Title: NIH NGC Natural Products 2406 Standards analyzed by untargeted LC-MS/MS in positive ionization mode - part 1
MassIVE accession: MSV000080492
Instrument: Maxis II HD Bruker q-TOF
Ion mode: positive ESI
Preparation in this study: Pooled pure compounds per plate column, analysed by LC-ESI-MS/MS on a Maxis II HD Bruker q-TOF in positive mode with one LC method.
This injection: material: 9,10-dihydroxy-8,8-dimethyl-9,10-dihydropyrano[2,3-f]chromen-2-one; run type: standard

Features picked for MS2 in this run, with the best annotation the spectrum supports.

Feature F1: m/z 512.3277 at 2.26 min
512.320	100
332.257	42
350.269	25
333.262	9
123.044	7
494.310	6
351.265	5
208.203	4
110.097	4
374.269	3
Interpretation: Fragments: 350.269 C21H36NO3+, 332.257 C21H34NO2+, 123.044 C7H7O2+. Ion C27H46NO8+, likely [M+H]+ of C27H45NO8; structure open.

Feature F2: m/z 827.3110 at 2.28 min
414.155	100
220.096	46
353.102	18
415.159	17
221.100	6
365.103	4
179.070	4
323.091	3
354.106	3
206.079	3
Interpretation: Assigned ions: 414.155 C22H24NO7+, 220.096 C12H14NO3+. The ion is C44H47N2O14+. Likely class: Tetrahydroisoquinolines.
Candidates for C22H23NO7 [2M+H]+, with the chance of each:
- 0.30 Noscapine, COc1ccc2c(c1OC)C(=O)OC2C1c2c(cc3c(c2OC)OCO3)CCN1C
- 0.70 none of these

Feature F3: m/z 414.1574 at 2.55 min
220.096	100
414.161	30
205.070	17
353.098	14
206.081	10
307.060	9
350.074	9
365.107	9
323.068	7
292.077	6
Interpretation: Main product ions: 353.098 C20H17O6+, 220.096 C12H14NO3+, 205.070 C8H13O6+. Noscapine, COc1ccc2c(c1OC)C(=O)OC2C1c2c(cc3c(c2OC)OCO3)CCN1C or a close isomer (C22H23NO7, [M+H]+).
Candidates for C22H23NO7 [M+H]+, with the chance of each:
- 0.13 Noscapine, COc1ccc2c(c1OC)C(=O)OC2C1c2c(cc3c(c2OC)OCO3)CCN1C
- 0.87 none of these

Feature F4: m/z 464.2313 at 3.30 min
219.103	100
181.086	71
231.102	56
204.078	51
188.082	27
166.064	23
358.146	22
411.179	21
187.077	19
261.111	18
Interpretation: The ion is C24H34NO8+. Likely class: Furanoid lignans.

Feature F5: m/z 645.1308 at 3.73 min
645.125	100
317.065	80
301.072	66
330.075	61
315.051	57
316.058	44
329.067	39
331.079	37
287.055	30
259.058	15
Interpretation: Ion C33H25O14+, likely [M+H]+ of C33H24O14; structure open.

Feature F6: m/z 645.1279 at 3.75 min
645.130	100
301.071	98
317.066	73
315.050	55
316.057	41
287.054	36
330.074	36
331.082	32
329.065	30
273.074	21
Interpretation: Fragment formulas: 317.066 C16H13O7+, 315.050 C16H11O7+, 301.071 C16H13O6+, 287.054 C15H11O6+. The ion is C33H25O14+.

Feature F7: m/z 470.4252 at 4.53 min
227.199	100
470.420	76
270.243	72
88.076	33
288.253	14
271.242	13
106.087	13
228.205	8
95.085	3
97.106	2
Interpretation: Main product ions: 270.243 C16H32NO2+, 227.199 C14H27O2+, 88.076 C4H10NO+. The ion is C28H56NO4+.
